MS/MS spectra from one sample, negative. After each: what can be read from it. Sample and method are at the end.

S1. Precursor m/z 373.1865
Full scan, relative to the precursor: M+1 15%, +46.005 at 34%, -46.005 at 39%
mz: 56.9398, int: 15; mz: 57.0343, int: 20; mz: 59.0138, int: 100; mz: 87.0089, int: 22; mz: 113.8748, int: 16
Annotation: Composition C18H29O8-; not identified further. Confidence 0.91. Observed at 15.3 min. CE 30.
Peak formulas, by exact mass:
m/z 57.0343 C3H5O-
m/z 59.0138 C2H3O2-
m/z 87.0089 C3H3O3-

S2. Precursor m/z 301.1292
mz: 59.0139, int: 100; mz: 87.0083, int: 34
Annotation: Composition C14H21O7-; not identified further. Confidence 0.90. Observed at 15.3 min. CE 30.
Peak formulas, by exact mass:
m/z 59.0139 C2H3O2-
m/z 87.0083 C3H3O3-

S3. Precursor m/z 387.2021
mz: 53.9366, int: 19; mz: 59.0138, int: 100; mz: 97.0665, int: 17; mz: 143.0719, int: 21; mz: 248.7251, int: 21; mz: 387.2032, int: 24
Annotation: Composition C19H31O8-; not identified further. Confidence 0.91. Observed at 15.3 min. CE 30.
Peak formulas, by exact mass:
m/z 59.0138 C2H3O2-
m/z 97.0665 C6H9O-
m/z 143.0719 C7H11O3-
m/z 387.2032 C19H31O8- precursor

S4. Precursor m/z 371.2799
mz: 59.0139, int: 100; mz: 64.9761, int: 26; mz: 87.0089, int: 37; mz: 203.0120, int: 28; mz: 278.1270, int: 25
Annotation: Composition C21H39O5-; not identified further. Confidence 0.90. Observed at 15.3 min. CE 30.
Peak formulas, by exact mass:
m/z 59.0139 C2H3O2-
m/z 87.0089 C3H3O3-

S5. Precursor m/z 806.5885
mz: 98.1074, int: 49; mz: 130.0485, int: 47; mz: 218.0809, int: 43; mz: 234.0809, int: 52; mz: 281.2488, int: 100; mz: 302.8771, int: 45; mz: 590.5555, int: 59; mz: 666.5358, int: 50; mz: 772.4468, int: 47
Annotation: Not annotated. Observed at 15.3 min. CE 30.

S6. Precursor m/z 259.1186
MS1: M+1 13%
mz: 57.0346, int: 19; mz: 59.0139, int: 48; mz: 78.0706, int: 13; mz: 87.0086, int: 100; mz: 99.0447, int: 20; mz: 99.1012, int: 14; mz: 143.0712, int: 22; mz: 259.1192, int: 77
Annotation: Composition C12H19O6-; not identified further. Confidence 1.00. Observed at 15.3 min. CE 30.
Peak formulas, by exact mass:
m/z 57.0346 C3H5O-
m/z 59.0139 C2H3O2-
m/z 87.0086 C3H3O3-
m/z 99.0447 C5H7O2-
m/z 143.0712 C7H11O3-
m/z 259.1192 C12H19O6- precursor

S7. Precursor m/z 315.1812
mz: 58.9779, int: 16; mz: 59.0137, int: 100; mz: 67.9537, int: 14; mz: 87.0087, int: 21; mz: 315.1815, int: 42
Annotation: Composition C16H27O6-; not identified further. Confidence 0.90. Observed at 15.3 min. CE 30.
Peak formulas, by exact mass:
m/z 59.0137 C2H3O2-
m/z 87.0087 C3H3O3-
m/z 315.1815 C16H27O6- precursor

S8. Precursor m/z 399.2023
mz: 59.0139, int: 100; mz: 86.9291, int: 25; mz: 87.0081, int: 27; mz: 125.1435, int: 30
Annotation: Composition C20H31O8-; not identified further. Confidence 0.97. Observed at 15.3 min. CE 30.
Peak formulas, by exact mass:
m/z 59.0139 C2H3O2-
m/z 87.0081 C3H3O3-

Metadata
Species: Caenorhabditis elegans
Instrument: Thermo Orbitrap ID-X Tribrid
Run details: material: whole worms (day 1 adults); genotype: osm-8(dr170) ptr-23(dr180) double mutant; method: negative mode lipidomics, C18; time: day 1 adult; medium: NGM plates with OP50, 51 mM NaCl; chromatography: Reversed phase; Thermo Accucore Vanquish C18+ UHPLC (100 x 2.1mm, 1.5um)
Project: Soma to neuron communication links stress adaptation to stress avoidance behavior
